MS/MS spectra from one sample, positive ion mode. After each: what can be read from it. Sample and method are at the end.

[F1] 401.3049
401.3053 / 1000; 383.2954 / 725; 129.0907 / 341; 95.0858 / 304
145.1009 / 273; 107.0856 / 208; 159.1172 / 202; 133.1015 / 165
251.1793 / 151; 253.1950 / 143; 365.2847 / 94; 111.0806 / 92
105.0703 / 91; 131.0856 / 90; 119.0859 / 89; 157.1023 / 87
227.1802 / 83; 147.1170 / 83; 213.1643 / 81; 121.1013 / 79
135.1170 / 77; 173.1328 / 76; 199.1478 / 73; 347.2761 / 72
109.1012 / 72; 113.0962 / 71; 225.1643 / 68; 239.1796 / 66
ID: Level 3: related to the [M+H-H2O]+ ion of Deoxycholic acid, CC(CCC(=O)O)C1CCC2C3CCC4CC(O)CCC4(C)C3CC(O)C12C, with +C2H2 (+26.0157 Da). That gives C26H41O3+. The formula is firmer than the structure. Observed at 3.8 min.
Peaks:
401.3053: C26H41O3+ (precursor)
383.2954: C26H39O2+ loss of H2O
365.2847: C26H37O+ loss of 2 H2O
227.1802: C17H23+ loss of C9H18O3
213.1643: C16H21+ loss of C10H20O3
199.1478: C15H19+
173.1328: C13H17+
159.1172: C12H15+
157.1023: C12H13+
147.1170: C11H15+
145.1009: C11H13+
135.1170: C10H15+
133.1015: C10H13+
131.0856: C10H11+
121.1013: C9H13+
119.0859: C9H11+
111.0806: C7H11O+
109.1012: C8H13+
107.0856: C8H11+
105.0703: C8H9+
95.0858: C7H11+

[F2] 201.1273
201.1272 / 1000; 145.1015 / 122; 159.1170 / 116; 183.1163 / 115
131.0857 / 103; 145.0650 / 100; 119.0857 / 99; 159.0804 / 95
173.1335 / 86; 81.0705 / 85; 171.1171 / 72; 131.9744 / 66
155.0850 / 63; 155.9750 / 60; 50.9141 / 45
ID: Ion formula C14H17O+; adduct and structure open. (p = 1.00). Observed at 4.0 min.
Peaks:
201.1272: C14H17O+ (precursor)
183.1163: C14H15+ loss of H2O
173.1335: C13H17+ loss of CO
171.1171: C13H15+ loss of CH2O
159.1170: C12H15+ loss of C2H2O
159.0804: C11H11O+ loss of C3H6
155.0850: C12H11+ loss of C2H6O
145.1015: C11H13+ loss of C3H4O
145.0650: C10H9O+ loss of C4H8
131.0857: C10H11+ loss of C4H6O
119.0857: C9H11+ loss of C5H6O
81.0705: C6H9+ loss of C8H8O

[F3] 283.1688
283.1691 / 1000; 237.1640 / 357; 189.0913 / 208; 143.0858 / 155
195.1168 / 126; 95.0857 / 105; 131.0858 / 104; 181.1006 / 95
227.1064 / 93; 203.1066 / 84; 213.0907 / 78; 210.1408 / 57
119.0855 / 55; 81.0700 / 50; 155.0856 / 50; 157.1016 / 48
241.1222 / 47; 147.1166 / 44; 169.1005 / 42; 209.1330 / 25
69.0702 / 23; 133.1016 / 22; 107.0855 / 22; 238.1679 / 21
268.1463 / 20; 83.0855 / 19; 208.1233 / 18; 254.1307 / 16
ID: Ion formula C19H23O2+; adduct and structure open. (p = 0.90). Observed at 4.0 min.
Peaks:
283.1691: C19H23O2+ (precursor)
241.1222: C16H17O2+ loss of C3H6
237.1640: C18H21+ loss of CH2O2
227.1064: C15H15O2+ loss of C4H8
213.0907: C14H13O2+ loss of C5H10
210.1408: C16H18+•
209.1330: C16H17+ loss of C3H6O2
203.1066: C13H15O2+ loss of C6H8
195.1168: C15H15+ loss of C4H8O2
189.0913: C12H13O2+ loss of C7H10
181.1006: C14H13+ loss of C5H10O2
169.1005: C13H13+ loss of C6H10O2
157.1016: C12H13+ loss of C7H10O2
155.0856: C12H11+ loss of C7H12O2
147.1166: C11H15+ loss of C8H8O2
143.0858: C11H11+ loss of C8H12O2
133.1016: C10H13+ loss of C9H10O2
131.0858: C10H11+ loss of C9H12O2
119.0855: C9H11+ loss of C10H12O2
107.0855: C8H11+ loss of C11H12O2
95.0857: C7H11+ loss of C12H12O2
83.0855: C6H11+
81.0700: C6H9+
69.0702: C5H9+

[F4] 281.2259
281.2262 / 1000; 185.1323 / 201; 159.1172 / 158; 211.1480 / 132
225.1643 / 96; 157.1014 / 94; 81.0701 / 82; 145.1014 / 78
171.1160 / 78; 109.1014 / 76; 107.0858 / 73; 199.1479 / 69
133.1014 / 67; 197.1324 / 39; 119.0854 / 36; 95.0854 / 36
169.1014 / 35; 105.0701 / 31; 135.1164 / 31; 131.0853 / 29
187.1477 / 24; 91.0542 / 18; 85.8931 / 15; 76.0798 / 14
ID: Ion formula C21H29+; adduct and structure open. (p = 0.99). Observed at 4.0 min.
Peaks:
281.2262: C21H29+ (precursor)
225.1643: C17H21+ loss of C4H8
211.1480: C16H19+ loss of C5H10
199.1479: C15H19+ loss of C6H10
197.1324: C15H17+ loss of C6H12
187.1477: C14H19+ loss of C7H10
185.1323: C14H17+ loss of C7H12
171.1160: C13H15+ loss of C8H14
169.1014: C13H13+ loss of C8H16
159.1172: C12H15+ loss of C9H14
157.1014: C12H13+ loss of C9H16
145.1014: C11H13+ loss of C10H16
135.1164: C10H15+ loss of C11H14
133.1014: C10H13+ loss of C11H16
131.0853: C10H11+ loss of C11H18
119.0854: C9H11+ loss of C12H18
109.1014: C8H13+ loss of C13H16
107.0858: C8H11+ loss of C13H18
105.0701: C8H9+ loss of C13H20
95.0854: C7H11+ loss of C14H18
91.0542: C7H7+ loss of C14H22
81.0701: C6H9+

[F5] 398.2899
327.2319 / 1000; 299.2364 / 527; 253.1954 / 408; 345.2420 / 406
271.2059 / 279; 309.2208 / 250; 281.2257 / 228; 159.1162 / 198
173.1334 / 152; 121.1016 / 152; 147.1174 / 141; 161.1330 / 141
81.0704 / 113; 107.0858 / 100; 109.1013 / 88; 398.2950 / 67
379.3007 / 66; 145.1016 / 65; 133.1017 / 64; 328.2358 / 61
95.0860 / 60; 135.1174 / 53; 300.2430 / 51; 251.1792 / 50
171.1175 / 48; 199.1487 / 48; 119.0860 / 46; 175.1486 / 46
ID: Ion C22H40NO5+, likely [M+NH4]+ of C22H36O5; structure open. Likely class: Steroids and steroid derivatives. (p = 0.96). Observed at 4.0 min.
Peaks:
398.2950: C22H40NO5+ (precursor)
345.2420: C22H33O3+ loss of 2 H2O + NH3
327.2319: C22H31O2+ loss of H9NO3
309.2208: C22H29O+ loss of H11NO4
299.2364: C21H31O+ loss of CH9NO4
281.2257: C21H29+ loss of CH11NO5
271.2059: C19H27O+ loss of C3H13NO4
253.1954: C19H25+ loss of C3H15NO5
251.1792: C19H23+ loss of C3H17NO5
199.1487: C15H19+ loss of C7H21NO5
175.1486: C13H19+
173.1334: C13H17+
171.1175: C13H15+
161.1330: C12H17+
159.1162: C12H15+
147.1174: C11H15+
145.1016: C11H13+
135.1174: C10H15+
133.1017: C10H13+
121.1016: C9H13+
119.0860: C9H11+
109.1013: C8H13+
107.0858: C8H11+
95.0860: C7H11+
81.0704: C6H9+
Chance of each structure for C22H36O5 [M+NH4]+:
Dinorhyocholic acid, CC(C(=O)O)C1CCC2C3C(O)C(O)C4CC(O)CCC4(C)C3CCC12C, p=0.11
Dinoravicholic acid, CC(C(=O)O)C1C(O)CC2C3C(O)CC4CC(O)CCC4(C)C3CCC21C, p=0.07
CC(C(=O)O)C1CCC2C3CCC4CC(O)(O)CCC4(C)C3CC(O)C12C, p=0.04
not listed, p=0.78

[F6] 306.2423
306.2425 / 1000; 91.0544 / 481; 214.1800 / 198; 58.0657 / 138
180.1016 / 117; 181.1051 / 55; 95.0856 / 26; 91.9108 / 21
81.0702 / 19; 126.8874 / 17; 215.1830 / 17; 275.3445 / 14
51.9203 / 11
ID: Ion formula C19H32NO2+; adduct and structure open. (p = 1.00). Observed at 3.8 min.
Peaks:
306.2425: C19H32NO2+ (precursor)
214.1800: C12H24NO2+ loss of C7H8
180.1016: C10H14NO2+ loss of C9H18
95.0856: C7H11+
91.0544: C7H7+
58.0657: C3H8N+

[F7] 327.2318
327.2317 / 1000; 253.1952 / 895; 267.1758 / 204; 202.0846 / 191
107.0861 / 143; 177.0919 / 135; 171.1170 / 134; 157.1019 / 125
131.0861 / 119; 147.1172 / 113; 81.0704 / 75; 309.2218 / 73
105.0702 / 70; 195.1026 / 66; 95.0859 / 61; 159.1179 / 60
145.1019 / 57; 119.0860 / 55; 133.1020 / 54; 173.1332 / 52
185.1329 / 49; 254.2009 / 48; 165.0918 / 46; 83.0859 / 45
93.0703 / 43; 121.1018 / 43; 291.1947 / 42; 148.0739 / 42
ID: Ion formula C22H31O2+; adduct and structure open. (p = 1.00). Observed at 3.9 min.
Peaks:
327.2317: C22H31O2+ (precursor)
309.2218: C22H29O+ loss of H2O
267.1758: C19H23O+ loss of C3H8O
253.1952: C19H25+ loss of C3H6O2
185.1329: C14H17+ loss of C8H14O2
177.0919: C11H13O2+ loss of C11H18
173.1332: C13H17+ loss of C9H14O2
171.1170: C13H15+ loss of C9H16O2
165.0918: C10H13O2+ loss of C12H18
159.1179: C12H15+ loss of C10H16O2
157.1019: C12H13+ loss of C10H18O2
147.1172: C11H15+ loss of C11H16O2
145.1019: C11H13+ loss of C11H18O2
133.1020: C10H13+ loss of C12H18O2
131.0861: C10H11+ loss of C12H20O2
121.1018: C9H13+
119.0860: C9H11+
107.0861: C8H11+
105.0702: C8H9+
95.0859: C7H11+
93.0703: C7H9+
83.0859: C6H11+
81.0704: C6H9+

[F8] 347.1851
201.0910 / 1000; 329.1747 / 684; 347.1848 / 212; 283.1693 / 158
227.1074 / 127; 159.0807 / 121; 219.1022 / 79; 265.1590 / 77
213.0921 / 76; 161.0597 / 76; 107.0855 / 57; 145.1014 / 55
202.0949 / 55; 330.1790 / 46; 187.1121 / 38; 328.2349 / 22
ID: Ion formula C20H27O5+; adduct and structure open. (p = 1.00). Observed at 4.0 min.
Peaks:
347.1848: C20H27O5+ (precursor)
329.1747: C20H25O4+ loss of H2O
283.1693: C19H23O2+ loss of CH2O2 + H2O
265.1590: C19H21O+ loss of CH6O4
227.1074: C15H15O2+ loss of C5H12O3
219.1022: C13H15O3+ loss of C7H12O2
213.0921: C14H13O2+ loss of C6H14O3
201.0910: C13H13O2+ loss of C7H14O3
161.0597: C10H9O2+ loss of C10H18O3
159.0807: C11H11O+ loss of C9H16O4
145.1014: C11H13+
107.0855: C8H11+

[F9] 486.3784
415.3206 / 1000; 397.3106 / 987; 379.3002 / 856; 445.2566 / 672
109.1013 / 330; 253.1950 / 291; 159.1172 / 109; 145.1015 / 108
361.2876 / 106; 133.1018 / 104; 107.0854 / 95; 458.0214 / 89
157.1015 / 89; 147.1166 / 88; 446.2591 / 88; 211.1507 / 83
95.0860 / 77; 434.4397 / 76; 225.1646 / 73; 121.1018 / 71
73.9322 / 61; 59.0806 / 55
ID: Ion C27H52NO6+, likely [M+NH4]+ of C27H48O6; structure open. (p = 0.96). Observed at 4.0 min.
Peaks:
415.3206: C27H43O3+ loss of H9NO3
397.3106: C27H41O2+ loss of H11NO4
253.1950: C19H25+
225.1646: C17H21+
159.1172: C12H15+
157.1015: C12H13+
147.1166: C11H15+
145.1015: C11H13+
133.1018: C10H13+
121.1018: C9H13+
109.1013: C8H13+
107.0854: C8H11+
95.0860: C7H11+

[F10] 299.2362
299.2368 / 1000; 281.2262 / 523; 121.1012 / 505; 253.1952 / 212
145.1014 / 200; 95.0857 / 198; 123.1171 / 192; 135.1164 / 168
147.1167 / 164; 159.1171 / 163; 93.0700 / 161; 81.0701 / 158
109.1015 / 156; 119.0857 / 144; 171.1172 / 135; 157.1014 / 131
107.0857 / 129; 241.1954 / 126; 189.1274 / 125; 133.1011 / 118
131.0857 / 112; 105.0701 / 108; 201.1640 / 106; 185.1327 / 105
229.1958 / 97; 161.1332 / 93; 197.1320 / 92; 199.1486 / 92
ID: Ion formula C21H31O+; adduct and structure open. Likely class: Steroids and steroid derivatives. (p = 1.00). Observed at 4.0 min.
Peaks:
299.2368: C21H31O+ (precursor)
281.2262: C21H29+ loss of H2O
253.1952: C19H25+ loss of C2H6O
241.1954: C18H25+ loss of C3H6O
229.1958: C17H25+ loss of C4H6O
201.1640: C15H21+ loss of C6H10O
199.1486: C15H19+ loss of C6H12O
197.1320: C15H17+ loss of C6H14O
189.1274: C13H17O+ loss of C8H14
185.1327: C14H17+ loss of C7H14O
171.1172: C13H15+ loss of C8H16O
161.1332: C12H17+ loss of C9H14O
159.1171: C12H15+ loss of C9H16O
157.1014: C12H13+ loss of C9H18O
147.1167: C11H15+ loss of C10H16O
145.1014: C11H13+ loss of C10H18O
135.1164: C10H15+ loss of C11H16O
133.1011: C10H13+ loss of C11H18O
131.0857: C10H11+ loss of C11H20O
123.1171: C9H15+ loss of C12H16O
121.1012: C9H13+ loss of C12H18O
119.0857: C9H11+ loss of C12H20O
109.1015: C8H13+ loss of C13H18O
107.0857: C8H11+ loss of C13H20O
105.0701: C8H9+ loss of C13H22O
95.0857: C7H11+
93.0700: C7H9+
81.0701: C6H9+

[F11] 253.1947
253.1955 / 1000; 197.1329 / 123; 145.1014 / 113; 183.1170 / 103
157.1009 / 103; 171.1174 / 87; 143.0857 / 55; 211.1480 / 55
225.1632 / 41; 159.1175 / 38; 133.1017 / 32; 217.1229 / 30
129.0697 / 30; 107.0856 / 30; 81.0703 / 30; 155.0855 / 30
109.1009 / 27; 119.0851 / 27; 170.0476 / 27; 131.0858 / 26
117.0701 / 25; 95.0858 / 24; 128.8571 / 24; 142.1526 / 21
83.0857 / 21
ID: Ion formula C19H25+; adduct and structure open. (p = 1.00). Observed at 4.0 min.
Peaks:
253.1955: C19H25+ (precursor)
225.1632: C17H21+ loss of C2H4
211.1480: C16H19+ loss of C3H6
197.1329: C15H17+ loss of C4H8
183.1170: C14H15+ loss of C5H10
171.1174: C13H15+ loss of C6H10
159.1175: C12H15+ loss of C7H10
157.1009: C12H13+ loss of C7H12
155.0855: C12H11+ loss of C7H14
145.1014: C11H13+ loss of C8H12
143.0857: C11H11+ loss of C8H14
133.1017: C10H13+ loss of C9H12
131.0858: C10H11+ loss of C9H14
129.0697: C10H9+ loss of C9H16
119.0851: C9H11+ loss of C10H14
117.0701: C9H9+ loss of C10H16
109.1009: C8H13+ loss of C11H12
107.0856: C8H11+ loss of C11H14
95.0858: C7H11+ loss of C12H14
83.0857: C6H11+ loss of C13H14
81.0703: C6H9+ loss of C13H16

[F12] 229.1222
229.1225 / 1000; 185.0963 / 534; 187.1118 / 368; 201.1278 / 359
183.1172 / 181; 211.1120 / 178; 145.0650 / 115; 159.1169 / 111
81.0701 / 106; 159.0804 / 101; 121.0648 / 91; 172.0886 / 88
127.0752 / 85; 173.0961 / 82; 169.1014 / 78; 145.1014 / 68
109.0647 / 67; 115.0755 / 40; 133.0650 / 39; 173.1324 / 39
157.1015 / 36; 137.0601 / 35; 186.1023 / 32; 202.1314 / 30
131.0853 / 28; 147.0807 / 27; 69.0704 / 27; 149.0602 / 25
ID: Ion formula C15H17O2+; adduct and structure open. (p = 1.00). Observed at 4.0 min.
Peaks:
229.1225: C15H17O2+ (precursor)
211.1120: C15H15O+ loss of H2O
201.1278: C14H17O+ loss of CO
187.1118: C13H15O+ loss of C2H2O
185.0963: C13H13O+ loss of C2H4O
183.1172: C14H15+ loss of CH2O2
173.1324: C13H17+ loss of C2O2
173.0961: C12H13O+ loss of C3H4O
172.0886: C12H12O+•
169.1014: C13H13+ loss of C2H4O2
159.1169: C12H15+ loss of C3H2O2
159.0804: C11H11O+ loss of C4H6O
157.1015: C12H13+ loss of C3H4O2
149.0602: C9H9O2+ loss of C6H8
147.0807: C10H11O+ loss of C5H6O
145.1014: C11H13+ loss of C4H4O2
145.0650: C10H9O+ loss of C5H8O
137.0601: C8H9O2+ loss of C7H8
133.0650: C9H9O+ loss of C6H8O
131.0853: C10H11+ loss of C5H6O2
127.0752: C7H11O2+ loss of C8H6
121.0648: C8H9O+ loss of C7H8O
115.0755: C6H11O2+ loss of C9H6
109.0647: C7H9O+ loss of C8H8O
81.0701: C6H9+ loss of C9H8O2
69.0704: C5H9+ loss of C10H8O2

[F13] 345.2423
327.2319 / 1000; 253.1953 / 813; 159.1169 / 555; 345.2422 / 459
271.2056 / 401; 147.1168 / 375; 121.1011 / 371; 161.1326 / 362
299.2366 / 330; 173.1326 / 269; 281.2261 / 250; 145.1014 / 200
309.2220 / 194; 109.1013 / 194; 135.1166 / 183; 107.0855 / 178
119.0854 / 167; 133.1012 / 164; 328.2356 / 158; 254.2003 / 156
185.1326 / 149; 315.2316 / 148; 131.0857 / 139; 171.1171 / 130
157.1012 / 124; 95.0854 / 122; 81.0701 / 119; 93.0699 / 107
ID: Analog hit: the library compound | CC1(C(=O)O)CCCC2(C)C1CCC13CC(CCC21)C1(CO)OC31 | [M+H-H2O]+ | delta +28.0313 | +C2H4. That gives C22H33O3+. Treat the relationship as a lead only. Observed at 3.9 min.
Peaks:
345.2422: C22H33O3+ (precursor)
327.2319: C22H31O2+ loss of H2O
315.2316: C21H31O2+ loss of CH2O
309.2220: C22H29O+ loss of 2 H2O
299.2366: C21H31O+ loss of CH2O2
281.2261: C21H29+ loss of CH2O2 + H2O
271.2056: C19H27O+ loss of C3H6O2
253.1953: C19H25+ loss of C3H8O3
185.1326: C14H17+ loss of C8H16O3
173.1326: C13H17+ loss of C9H16O3
171.1171: C13H15+ loss of C9H18O3
161.1326: C12H17+ loss of C10H16O3
159.1169: C12H15+ loss of C10H18O3
157.1012: C12H13+ loss of C10H20O3
147.1168: C11H15+ loss of C11H18O3
145.1014: C11H13+
135.1166: C10H15+
133.1012: C10H13+
131.0857: C10H11+
121.1011: C9H13+
119.0854: C9H11+
109.1013: C8H13+
107.0855: C8H11+
95.0854: C7H11+
93.0699: C7H9+
81.0701: C6H9+

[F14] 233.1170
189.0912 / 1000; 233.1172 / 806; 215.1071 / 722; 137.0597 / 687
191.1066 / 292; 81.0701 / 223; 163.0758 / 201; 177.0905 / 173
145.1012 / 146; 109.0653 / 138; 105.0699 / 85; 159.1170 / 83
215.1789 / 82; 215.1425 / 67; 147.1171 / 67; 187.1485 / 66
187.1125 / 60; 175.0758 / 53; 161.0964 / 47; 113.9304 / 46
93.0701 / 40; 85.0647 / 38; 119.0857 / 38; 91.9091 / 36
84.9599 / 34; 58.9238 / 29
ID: Ion formula C14H17O3+; adduct and structure open. (p = 1.00). Observed at 3.9 min.
Peaks:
233.1172: C14H17O3+ (precursor)
215.1071: C14H15O2+ loss of H2O
191.1066: C12H15O2+ loss of C2H2O
189.0912: C12H13O2+ loss of C2H4O
187.1125: C13H15O+ loss of CH2O2
177.0905: C11H13O2+ loss of C3H4O
175.0758: C11H11O2+ loss of C3H6O
163.0758: C10H11O2+ loss of C4H6O
161.0964: C11H13O+ loss of C3H4O2
159.1170: C12H15+ loss of C2H2O3
147.1171: C11H15+ loss of C3H2O3
145.1012: C11H13+ loss of C3H4O3
137.0597: C8H9O2+ loss of C6H8O
109.0653: C7H9O+ loss of C7H8O2
105.0699: C8H9+ loss of C6H8O3
93.0701: C7H9+ loss of C7H8O3
81.0701: C6H9+ loss of C8H8O3

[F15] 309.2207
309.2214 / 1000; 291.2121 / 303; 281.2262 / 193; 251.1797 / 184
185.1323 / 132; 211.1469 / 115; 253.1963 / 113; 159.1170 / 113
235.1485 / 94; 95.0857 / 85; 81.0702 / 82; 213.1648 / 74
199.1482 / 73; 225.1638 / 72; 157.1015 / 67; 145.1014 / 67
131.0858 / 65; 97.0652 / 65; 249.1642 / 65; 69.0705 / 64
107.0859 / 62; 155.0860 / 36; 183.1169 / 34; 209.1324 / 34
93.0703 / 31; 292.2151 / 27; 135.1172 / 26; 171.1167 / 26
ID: Ion formula C22H29O+; adduct and structure open. (p = 0.97). Observed at 4.0 min.
Peaks:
309.2214: C22H29O+ (precursor)
291.2121: C22H27+ loss of H2O
281.2262: C21H29+ loss of CO
253.1963: C19H25+ loss of C3H4O
251.1797: C19H23+ loss of C3H6O
249.1642: C19H21+ loss of C3H8O
235.1485: C18H19+ loss of C4H10O
225.1638: C17H21+ loss of C5H8O
213.1648: C16H21+ loss of C6H8O
209.1324: C16H17+ loss of C6H12O
199.1482: C15H19+ loss of C7H10O
185.1323: C14H17+ loss of C8H12O
183.1169: C14H15+ loss of C8H14O
171.1167: C13H15+ loss of C9H14O
159.1170: C12H15+ loss of C10H14O
157.1015: C12H13+ loss of C10H16O
155.0860: C12H11+ loss of C10H18O
145.1014: C11H13+ loss of C11H16O
135.1172: C10H15+ loss of C12H14O
131.0858: C10H11+ loss of C12H18O
107.0859: C8H11+
97.0652: C6H9O+
95.0857: C7H11+
93.0703: C7H9+
81.0702: C6H9+
69.0705: C5H9+

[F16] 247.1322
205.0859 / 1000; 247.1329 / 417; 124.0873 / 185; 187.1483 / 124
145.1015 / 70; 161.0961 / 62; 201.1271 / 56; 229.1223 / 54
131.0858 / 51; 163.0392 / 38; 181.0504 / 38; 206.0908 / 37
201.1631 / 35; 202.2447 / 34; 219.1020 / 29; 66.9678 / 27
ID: Ion formula C15H19O3+; adduct and structure open. (p = 1.00). Observed at 3.9 min.
Peaks:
247.1329: C15H19O3+ (precursor)
229.1223: C15H17O2+ loss of H2O
205.0859: C12H13O3+ loss of C3H6
201.1271: C14H17O+ loss of CH2O2
161.0961: C11H13O+ loss of C4H6O2
145.1015: C11H13+ loss of C4H6O3
131.0858: C10H11+ loss of C5H8O3

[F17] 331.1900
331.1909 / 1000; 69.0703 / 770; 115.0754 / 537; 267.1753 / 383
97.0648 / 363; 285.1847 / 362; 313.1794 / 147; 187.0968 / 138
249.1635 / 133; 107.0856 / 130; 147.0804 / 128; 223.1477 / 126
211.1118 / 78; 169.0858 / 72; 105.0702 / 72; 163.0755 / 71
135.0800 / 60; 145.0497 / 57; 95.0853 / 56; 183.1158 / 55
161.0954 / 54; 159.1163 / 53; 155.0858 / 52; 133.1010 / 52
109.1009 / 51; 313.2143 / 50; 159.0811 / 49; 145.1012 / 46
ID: Ion formula C20H27O4+; adduct and structure open. (p = 0.99). Observed at 3.9 min.
Peaks:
331.1909: C20H27O4+ (precursor)
313.1794: C20H25O3+ loss of H2O
285.1847: C19H25O2+ loss of CH2O2
267.1753: C19H23O+ loss of CH2O2 + H2O
249.1635: C19H21+ loss of CH6O4
223.1477: C17H19+ loss of C3H8O4
211.1118: C15H15O+ loss of C5H12O3
187.0968: C9H15O4+ loss of C11H12
169.0858: C9H13O3+ loss of C11H14O
163.0755: C10H11O2+ loss of C10H16O2
161.0954: C11H13O+ loss of C9H14O3
159.1163: C12H15+ loss of C8H12O4
159.0811: C11H11O+ loss of C9H16O3
155.0858: C12H11+ loss of C8H16O4
147.0804: C10H11O+ loss of C10H16O3
145.1012: C11H13+ loss of C9H14O4
145.0497: C6H9O4+ loss of C14H18
135.0800: C9H11O+ loss of C11H16O3
133.1010: C10H13+ loss of C10H14O4
115.0754: C6H11O2+
109.1009: C8H13+
107.0856: C8H11+
105.0702: C8H9+
97.0648: C6H9O+
95.0853: C7H11+
69.0703: C5H9+

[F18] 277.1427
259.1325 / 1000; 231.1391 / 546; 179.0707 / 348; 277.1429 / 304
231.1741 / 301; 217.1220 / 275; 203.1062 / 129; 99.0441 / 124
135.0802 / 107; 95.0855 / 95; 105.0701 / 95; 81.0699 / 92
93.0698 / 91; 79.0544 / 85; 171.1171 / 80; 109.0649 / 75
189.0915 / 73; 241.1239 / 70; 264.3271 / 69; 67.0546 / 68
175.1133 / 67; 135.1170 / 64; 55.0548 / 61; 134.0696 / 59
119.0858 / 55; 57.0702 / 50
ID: Ion formula C16H21O4+; adduct and structure open. (p = 0.99). Observed at 3.9 min.
Peaks:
277.1429: C16H21O4+ (precursor)
259.1325: C16H19O3+ loss of H2O
241.1239: C16H17O2+ loss of 2 H2O
231.1391: C15H19O2+ loss of CH2O2
217.1220: C14H17O2+ loss of C2H4O2
203.1062: C13H15O2+ loss of C3H6O2
189.0915: C12H13O2+ loss of C4H8O2
179.0707: C10H11O3+ loss of C6H10O
171.1171: C13H15+ loss of C3H6O4
135.1170: C10H15+ loss of C6H6O4
135.0802: C9H11O+ loss of C7H10O3
119.0858: C9H11+ loss of C7H10O4
109.0649: C7H9O+ loss of C9H12O3
105.0701: C8H9+ loss of C8H12O4
99.0441: C5H7O2+ loss of C11H14O2
95.0855: C7H11+ loss of C9H10O4
93.0698: C7H9+ loss of C9H12O4
81.0699: C6H9+ loss of C10H12O4
79.0544: C6H7+ loss of C10H14O4
67.0546: C5H7+
57.0702: C4H9+
55.0548: C4H7+
Chance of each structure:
CC(=CCC1=C(C)C(=O)C(C)=C(C)C1=O)CCC(=O)O as [M+H]+, p=0.10
Cc1c(C)c(O)c(C=CC2(C)CCC(=O)O2)c(C)c1O as [M+H]+, p=0.05
Tocopheronic acid, CC1=C(C)C(=O)C(CCC(C)(O)CCC(=O)O)=C(C)C1=O as [M+H-H2O]+, p=0.04
not listed, p=0.81

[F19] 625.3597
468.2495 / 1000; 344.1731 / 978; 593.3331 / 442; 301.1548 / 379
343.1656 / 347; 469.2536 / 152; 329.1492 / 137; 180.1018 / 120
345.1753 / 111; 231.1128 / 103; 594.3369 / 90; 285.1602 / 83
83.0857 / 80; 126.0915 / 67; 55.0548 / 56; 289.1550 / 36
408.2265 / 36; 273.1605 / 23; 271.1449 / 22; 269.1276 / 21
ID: Ion C34H49N4O7+, likely [M+H]+ of C34H48N4O7; structure open. Likely class: Tetrapyrroles and derivatives. (p = 0.98). Observed at 3.8 min.
Peaks:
593.3331: C33H45N4O6+ loss of CH4O
468.2495: C26H34N3O5+ loss of C8H15NO2
344.1731: C19H24N2O4+•
343.1656: C19H23N2O4+
329.1492: C18H21N2O4+
301.1548: C17H21N2O3+
285.1602: C17H21N2O2+
231.1128: C13H15N2O2+
180.1018: C10H14NO2+
126.0915: C7H12NO+
83.0857: C6H11+
55.0548: C4H7+

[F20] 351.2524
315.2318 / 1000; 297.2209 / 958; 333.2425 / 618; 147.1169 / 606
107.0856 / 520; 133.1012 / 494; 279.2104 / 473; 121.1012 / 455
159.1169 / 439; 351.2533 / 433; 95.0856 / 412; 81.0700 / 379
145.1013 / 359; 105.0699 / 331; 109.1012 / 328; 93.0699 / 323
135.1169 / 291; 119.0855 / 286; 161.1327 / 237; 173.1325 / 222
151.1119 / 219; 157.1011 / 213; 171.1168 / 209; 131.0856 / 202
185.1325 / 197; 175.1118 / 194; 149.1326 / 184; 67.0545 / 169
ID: Ion formula C21H35O4+; adduct and structure open. (p = 1.00). Observed at 4.0 min.
Peaks:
351.2533: C21H35O4+ (precursor)
333.2425: C21H33O3+ loss of H2O
315.2318: C21H31O2+ loss of 2 H2O
297.2209: C21H29O+ loss of 3 H2O
279.2104: C21H27+ loss of H8O4
185.1325: C14H17+ loss of C7H18O4
175.1118: C12H15O+ loss of C9H20O3
173.1325: C13H17+ loss of C8H18O4
171.1168: C13H15+ loss of C8H20O4
161.1327: C12H17+ loss of C9H18O4
159.1169: C12H15+ loss of C9H20O4
157.1011: C12H13+ loss of C9H22O4
151.1119: C10H15O+
149.1326: C11H17+
147.1169: C11H15+
145.1013: C11H13+
135.1169: C10H15+
133.1012: C10H13+
131.0856: C10H11+
121.1012: C9H13+
119.0855: C9H11+
109.1012: C8H13+
107.0856: C8H11+
105.0699: C8H9+
95.0856: C7H11+
93.0699: C7H9+
81.0700: C6H9+
67.0545: C5H7+

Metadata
Species: Rattus norvegicus
Mass spectrometer: Q Exactive
Preparation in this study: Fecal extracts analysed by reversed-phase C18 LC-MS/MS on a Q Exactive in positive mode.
Sample: setting: normal light-dark cycle; material: feces; treatment: control diet
Data set: ONR Primary - Rat - fecal
Repository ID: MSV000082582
